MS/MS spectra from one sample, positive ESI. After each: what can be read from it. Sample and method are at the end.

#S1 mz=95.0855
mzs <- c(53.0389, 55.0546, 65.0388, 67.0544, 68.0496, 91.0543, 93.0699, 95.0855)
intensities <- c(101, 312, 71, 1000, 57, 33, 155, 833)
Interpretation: Peaks explained: 67.0544 C5H7+, 65.0388 C5H5+, 55.0546 C4H7+, 53.0389 C4H5+. The ion is C7H11+. Estimated probability 1.00. RT 2 s.

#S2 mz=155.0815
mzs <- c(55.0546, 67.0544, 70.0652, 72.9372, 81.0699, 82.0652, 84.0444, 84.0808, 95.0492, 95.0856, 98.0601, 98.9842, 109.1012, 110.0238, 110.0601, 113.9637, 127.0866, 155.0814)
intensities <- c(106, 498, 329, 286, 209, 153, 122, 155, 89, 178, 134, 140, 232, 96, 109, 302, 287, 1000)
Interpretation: The ion is C7H11N2O2+. Estimated probability 0.97. RT 4 s.

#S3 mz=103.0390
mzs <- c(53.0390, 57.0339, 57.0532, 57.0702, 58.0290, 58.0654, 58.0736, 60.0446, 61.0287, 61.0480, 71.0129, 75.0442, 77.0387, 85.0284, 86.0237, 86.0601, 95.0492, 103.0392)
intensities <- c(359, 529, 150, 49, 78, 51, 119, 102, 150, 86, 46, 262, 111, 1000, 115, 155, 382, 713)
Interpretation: C4H7O3+; most likely C4H6O3 as [M+H]+. No structure assigned. Estimated probability 0.97. RT 4 s.
Candidates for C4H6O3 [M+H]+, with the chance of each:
  2-Oxobutyric acid, CCC(=O)C(=O)O: 0.12
  3-hydroxy-2-methoxyprop-2-enal, COC(C=O)=CO: 0.10
  Methyl pyruvate, COC(=O)C(C)=O: 0.05
  Acetoacetic acid, CC(=O)CC(=O)O: 0.04
  none of these: 0.69

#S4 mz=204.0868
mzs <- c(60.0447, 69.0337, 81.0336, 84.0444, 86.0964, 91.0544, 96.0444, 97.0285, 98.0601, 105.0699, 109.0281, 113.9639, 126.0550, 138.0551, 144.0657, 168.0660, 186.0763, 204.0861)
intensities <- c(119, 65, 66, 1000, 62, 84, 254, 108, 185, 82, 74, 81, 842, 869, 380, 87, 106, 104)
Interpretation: Peaks explained: 144.0657 C6H10NO3+, 138.0551 C7H8NO2+, 126.0550 C6H8NO2+, 84.0444 C4H6NO+. Putatively N-acetylglucosamine (C8H15NO6, [M+H-H2O]+): CC(O)=NC1C(O)OC(CO)C(O)C1O The isomer N-Acetyl-D-Mannosamine (CC(=O)NC(C=O)C(O)C(O)C(O)CO) fits about as well. RT 4 s.

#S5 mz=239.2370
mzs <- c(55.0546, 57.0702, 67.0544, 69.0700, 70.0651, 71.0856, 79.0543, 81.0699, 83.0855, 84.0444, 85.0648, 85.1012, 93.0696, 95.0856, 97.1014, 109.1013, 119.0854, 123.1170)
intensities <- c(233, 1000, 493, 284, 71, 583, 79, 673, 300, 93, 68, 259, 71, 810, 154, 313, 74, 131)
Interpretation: Main product ions: 109.1013 C8H13+, 95.0856 C7H11+, 81.0699 C6H9+, 71.0856 C5H11+, 67.0544 C5H7+, 57.0702 C4H9+. The ion is C16H31O+. Estimated probability 1.00. RT 5 s.

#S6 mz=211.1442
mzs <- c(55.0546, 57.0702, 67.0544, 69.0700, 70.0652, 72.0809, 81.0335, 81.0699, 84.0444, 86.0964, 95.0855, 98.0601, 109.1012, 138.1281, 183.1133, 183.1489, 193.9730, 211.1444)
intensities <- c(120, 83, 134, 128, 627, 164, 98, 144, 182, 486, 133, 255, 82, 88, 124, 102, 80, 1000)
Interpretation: C11H19N2O2+; most likely C11H18N2O2 as [M+H]+. No structure assigned. Estimated probability 1.00. RT 5 s.
Candidates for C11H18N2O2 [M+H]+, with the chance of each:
  Cyclo(proline-leucine), CC(C)CC1NC(=O)C2CCCN2C1=O: 0.30
  none of these: 0.70

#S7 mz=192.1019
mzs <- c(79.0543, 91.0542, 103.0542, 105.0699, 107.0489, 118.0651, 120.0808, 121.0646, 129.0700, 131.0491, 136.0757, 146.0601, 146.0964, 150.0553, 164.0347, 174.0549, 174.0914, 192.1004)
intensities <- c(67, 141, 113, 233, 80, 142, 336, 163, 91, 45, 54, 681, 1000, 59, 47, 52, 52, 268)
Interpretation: The ion is C11H14NO2+. Estimated probability 0.99. RT 6 s.

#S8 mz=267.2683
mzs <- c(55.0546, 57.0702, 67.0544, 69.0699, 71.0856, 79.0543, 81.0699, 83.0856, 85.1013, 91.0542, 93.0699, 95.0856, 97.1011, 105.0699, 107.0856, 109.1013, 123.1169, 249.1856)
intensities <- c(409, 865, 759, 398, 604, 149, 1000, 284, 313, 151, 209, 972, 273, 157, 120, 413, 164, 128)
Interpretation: The ion is C18H35O+. Estimated probability 1.00. RT 6 s.

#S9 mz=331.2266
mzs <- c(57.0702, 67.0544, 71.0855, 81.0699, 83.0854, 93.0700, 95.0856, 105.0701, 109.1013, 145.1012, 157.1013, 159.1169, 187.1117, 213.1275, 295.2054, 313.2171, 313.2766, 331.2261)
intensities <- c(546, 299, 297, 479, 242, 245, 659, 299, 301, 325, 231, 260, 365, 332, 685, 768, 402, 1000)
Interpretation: The ion is C21H31O3+. Estimated probability 1.00. RT 7 s.
Candidates, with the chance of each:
  CC(=O)C1(O)CCC2C3CCC4CC(O)CCC4(C)C3C(=O)CC21C as [M+H-H2O]+: 0.15
  CC(=O)C1CCC2(O)C3CC=C4CC(O)CCC4(C)C3CC(O)C12C as [M+H-H2O]+: 0.05
  CC12CCC(O)CC1CCC1C2C(O)CC2(C)C1CCC2(O)C(=O)CO as [M+H-2H2O]+: 0.04
  none of these: 0.76

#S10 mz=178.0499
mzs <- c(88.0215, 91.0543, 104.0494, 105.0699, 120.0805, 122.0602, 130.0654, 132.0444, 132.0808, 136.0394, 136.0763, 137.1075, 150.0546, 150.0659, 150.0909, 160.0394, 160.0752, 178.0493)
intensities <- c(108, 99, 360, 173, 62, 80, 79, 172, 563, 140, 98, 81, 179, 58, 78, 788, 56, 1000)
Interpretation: The ion is C9H8NO3+. Estimated probability 0.99. RT 7 s.

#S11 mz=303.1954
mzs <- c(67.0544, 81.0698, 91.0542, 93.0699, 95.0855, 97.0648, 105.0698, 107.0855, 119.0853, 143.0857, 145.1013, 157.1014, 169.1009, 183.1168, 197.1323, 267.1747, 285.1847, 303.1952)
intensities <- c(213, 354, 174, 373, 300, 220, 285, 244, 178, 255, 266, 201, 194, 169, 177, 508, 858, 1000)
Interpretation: Fragment formulas: 285.1847 C19H25O2+, 267.1747 C19H23O+. The ion is C19H27O3+. Estimated probability 1.00. RT 8 s.
Candidates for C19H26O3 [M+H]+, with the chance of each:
  CC12CCC3C(CC(=O)C4CC(=O)CCC43C)C1CCC2=O: 0.05
  CC12CCC3C(CC(=O)C45OC4CCCC35C)C1CCC2=O: 0.05
  CC12CCC3C(CCC4CC(=O)C(=O)CC43C)C1CCC2=O: 0.03
  none of these: 0.87

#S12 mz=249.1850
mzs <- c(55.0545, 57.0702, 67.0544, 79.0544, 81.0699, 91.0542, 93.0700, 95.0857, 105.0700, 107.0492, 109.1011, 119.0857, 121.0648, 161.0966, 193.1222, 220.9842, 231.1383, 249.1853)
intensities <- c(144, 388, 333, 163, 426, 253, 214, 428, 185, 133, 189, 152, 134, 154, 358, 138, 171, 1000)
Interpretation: Fragments: 193.1222 C12H17O2+, 95.0857 C7H11+, 81.0699 C6H9+, 57.0702 C4H9+. Level 4: C16H24O2 | [M+H]+. RT 8 s.

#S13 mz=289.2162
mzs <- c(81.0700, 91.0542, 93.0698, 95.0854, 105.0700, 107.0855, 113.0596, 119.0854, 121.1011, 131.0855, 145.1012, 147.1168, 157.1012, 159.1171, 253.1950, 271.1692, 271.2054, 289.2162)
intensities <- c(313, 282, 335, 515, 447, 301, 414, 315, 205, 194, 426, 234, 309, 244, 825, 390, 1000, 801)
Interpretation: The ion is C19H29O2+. Estimated probability 1.00. RT 9 s.

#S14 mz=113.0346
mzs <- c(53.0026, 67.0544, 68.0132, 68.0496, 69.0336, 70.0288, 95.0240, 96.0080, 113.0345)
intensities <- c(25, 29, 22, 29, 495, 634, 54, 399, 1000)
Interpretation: Assigned ions: 96.0080 C4H2NO2+, 95.0240 C4H3N2O+, 70.0288 C3H4NO+. The ion is C4H5N2O2+. Possibly formed in the source. Estimated probability 1.00. RT 9 s.

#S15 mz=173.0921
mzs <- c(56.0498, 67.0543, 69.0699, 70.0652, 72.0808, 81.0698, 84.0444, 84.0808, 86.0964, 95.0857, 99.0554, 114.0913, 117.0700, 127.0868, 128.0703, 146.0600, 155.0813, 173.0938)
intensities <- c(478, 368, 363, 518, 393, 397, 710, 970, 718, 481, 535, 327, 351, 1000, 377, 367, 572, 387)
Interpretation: The ion is C7H13N2O3+. Estimated probability 0.96. RT 10 s.

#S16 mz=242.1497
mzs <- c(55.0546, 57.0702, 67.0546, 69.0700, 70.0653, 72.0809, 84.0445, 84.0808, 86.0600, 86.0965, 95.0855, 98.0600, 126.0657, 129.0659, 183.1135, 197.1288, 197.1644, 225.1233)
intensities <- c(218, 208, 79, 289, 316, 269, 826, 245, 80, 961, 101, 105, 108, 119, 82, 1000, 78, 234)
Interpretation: C11H20N3O3+; most likely C11H19N3O3 as [M+H]+. No structure assigned. Estimated probability 0.71. RT 10 s.
Candidates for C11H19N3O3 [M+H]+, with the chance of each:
  CC(C)CC1NC(=O)C(CCC(N)=O)NC1=O: 0.45
  3-(5-butan-2-yl-3,6-dioxopiperazin-2-yl)propanamide, CCC(C)C1NC(=O)C(CCC(N)=O)NC1=O (in silico): 0.07
  none of these: 0.48

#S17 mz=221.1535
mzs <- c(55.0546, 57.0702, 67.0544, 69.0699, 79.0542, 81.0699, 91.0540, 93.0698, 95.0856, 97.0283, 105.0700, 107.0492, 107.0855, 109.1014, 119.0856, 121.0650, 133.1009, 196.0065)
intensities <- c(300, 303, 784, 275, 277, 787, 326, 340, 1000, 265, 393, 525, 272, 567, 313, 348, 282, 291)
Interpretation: The ion is C14H21O2+. Estimated probability 1.00. RT 10 s.

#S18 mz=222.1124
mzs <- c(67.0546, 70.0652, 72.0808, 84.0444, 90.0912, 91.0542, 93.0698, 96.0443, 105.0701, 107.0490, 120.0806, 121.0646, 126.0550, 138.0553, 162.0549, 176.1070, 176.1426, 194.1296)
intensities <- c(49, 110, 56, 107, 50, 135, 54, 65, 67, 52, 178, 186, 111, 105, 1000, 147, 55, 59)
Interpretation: C12H16NO3+; most likely C12H15NO3 as [M+H]+. No structure assigned. Estimated probability 0.91. RT 13 s.

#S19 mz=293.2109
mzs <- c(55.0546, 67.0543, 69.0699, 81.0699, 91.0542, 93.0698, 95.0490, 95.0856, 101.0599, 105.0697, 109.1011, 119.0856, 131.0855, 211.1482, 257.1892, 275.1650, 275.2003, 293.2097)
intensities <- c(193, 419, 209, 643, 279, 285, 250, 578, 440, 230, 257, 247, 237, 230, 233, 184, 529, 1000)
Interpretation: Fragments: 275.2003 C18H27O2+, 95.0856 C7H11+, 81.0699 C6H9+. The ion is C18H29O3+. Likely class: Fatty Acyls. Estimated probability 1.00. RT 14 s.

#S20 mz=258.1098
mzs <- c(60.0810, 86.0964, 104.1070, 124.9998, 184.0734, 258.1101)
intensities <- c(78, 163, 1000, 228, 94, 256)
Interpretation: No confident match or formula. RT 15 s.

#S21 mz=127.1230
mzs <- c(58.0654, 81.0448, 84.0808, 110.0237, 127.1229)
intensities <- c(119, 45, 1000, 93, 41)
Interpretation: Main product ions: 84.0808 C5H10N+, 58.0654 C3H8N+. The ion is C7H15N2+. Estimated probability 1.00. RT 18 s.

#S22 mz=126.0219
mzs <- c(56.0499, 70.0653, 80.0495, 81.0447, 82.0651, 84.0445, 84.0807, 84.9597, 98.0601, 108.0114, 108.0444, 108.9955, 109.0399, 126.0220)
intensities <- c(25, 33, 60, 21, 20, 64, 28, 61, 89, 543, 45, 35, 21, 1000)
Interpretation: Taurine, NCCS(=O)(=O)O; C2H7NO3S, [M+H]+. No standard was run. Estimated probability 0.97. RT 20 s.
Candidates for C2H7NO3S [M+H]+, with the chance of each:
  Taurine, NCCS(=O)(=O)O: 0.97
  none of these: 0.03

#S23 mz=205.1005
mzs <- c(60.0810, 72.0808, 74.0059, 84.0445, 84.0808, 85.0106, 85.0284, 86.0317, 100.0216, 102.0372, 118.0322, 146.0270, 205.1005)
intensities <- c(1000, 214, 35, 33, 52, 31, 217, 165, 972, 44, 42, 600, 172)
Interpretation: Ion formula probably C8H17N2O2S+. Estimated probability 0.69. RT 21 s.
Candidates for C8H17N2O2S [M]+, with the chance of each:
  C[N+](C)(C)CC1NC(C(=O)O)CS1 (in silico): 0.17
  none of these: 0.83

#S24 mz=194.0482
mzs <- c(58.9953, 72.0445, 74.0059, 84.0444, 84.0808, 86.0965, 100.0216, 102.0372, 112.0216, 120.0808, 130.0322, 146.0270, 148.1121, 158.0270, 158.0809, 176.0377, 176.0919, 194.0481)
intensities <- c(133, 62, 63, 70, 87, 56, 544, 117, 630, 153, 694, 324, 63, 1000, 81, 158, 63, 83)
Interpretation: C6H12NO4S+; most likely C6H11NO4S as [M+H]+. No structure assigned. Estimated probability 0.93. RT 21 s.
Candidates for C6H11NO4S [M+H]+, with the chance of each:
  2-(1,2-dihydroxyethyl)-1,3-thiazolidine-4-carboxylic acid, O=C(O)C1CSC(C(O)CO)N1: 0.16
  none of these: 0.84

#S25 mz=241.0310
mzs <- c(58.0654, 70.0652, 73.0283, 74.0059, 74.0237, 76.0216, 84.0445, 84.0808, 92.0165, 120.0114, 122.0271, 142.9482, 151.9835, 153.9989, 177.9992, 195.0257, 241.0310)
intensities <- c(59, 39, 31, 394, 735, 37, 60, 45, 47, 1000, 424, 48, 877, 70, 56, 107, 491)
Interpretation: Main product ions: 151.9835 C3H6NO2S2+, 120.0114 C3H6NO2S+. C6H12N2O4S2, seen as [M+H]+. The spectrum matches Cystine, NC(CSSCC(N)C(=O)O)C(=O)O (MSI level 2). RT 22 s.

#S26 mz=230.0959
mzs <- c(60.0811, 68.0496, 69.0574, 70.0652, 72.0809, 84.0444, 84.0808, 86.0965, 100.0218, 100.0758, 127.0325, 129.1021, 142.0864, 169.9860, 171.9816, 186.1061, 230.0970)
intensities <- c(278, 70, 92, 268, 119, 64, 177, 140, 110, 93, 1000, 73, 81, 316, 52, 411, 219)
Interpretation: Fragment formulas: 186.1061 C8H16N3S+, 127.0325 C5H7N2S+. The ion is C9H16N3O2S+. Estimated probability 1.00. RT 24 s.

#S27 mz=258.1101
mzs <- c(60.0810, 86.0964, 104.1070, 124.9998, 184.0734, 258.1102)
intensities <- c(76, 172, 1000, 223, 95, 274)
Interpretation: No annotation. RT 26 s.

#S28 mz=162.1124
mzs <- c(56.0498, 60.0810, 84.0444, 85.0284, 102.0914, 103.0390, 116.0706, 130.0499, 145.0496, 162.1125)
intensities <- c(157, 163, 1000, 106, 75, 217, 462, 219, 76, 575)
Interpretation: The ion is C7H16NO3+. Estimated probability 1.00. RT 27 s.

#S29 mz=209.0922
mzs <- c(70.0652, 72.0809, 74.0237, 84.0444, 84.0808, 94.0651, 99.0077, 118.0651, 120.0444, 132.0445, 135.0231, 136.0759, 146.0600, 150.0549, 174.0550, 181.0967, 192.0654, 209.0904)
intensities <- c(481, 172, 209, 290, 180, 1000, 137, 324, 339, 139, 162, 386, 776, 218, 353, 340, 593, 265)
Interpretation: C10H12N2O3, [M+H]+: Kynurenine or an isomer (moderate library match). Nc1ccccc1C(=O)CC(N)C(=O)O. RT 31 s.

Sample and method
Source: Mus musculus
Mass spectrometer: Q Exactive
Preparation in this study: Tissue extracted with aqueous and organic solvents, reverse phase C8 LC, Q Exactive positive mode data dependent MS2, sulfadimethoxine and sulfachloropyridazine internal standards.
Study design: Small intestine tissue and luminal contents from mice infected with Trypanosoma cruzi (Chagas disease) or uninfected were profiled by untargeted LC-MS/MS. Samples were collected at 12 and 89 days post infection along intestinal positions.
This injection: method: C8 reverse phase, positive mode, Q Exactive ddMS2; distance from anus: 10 cm; treatment: Trypanosoma cruzi infection; material: small intestine tissue; time: 12 days post infection; health: Chagas disease; setting: ileum
Data set: Mice GIMap Small-Intestine Positive
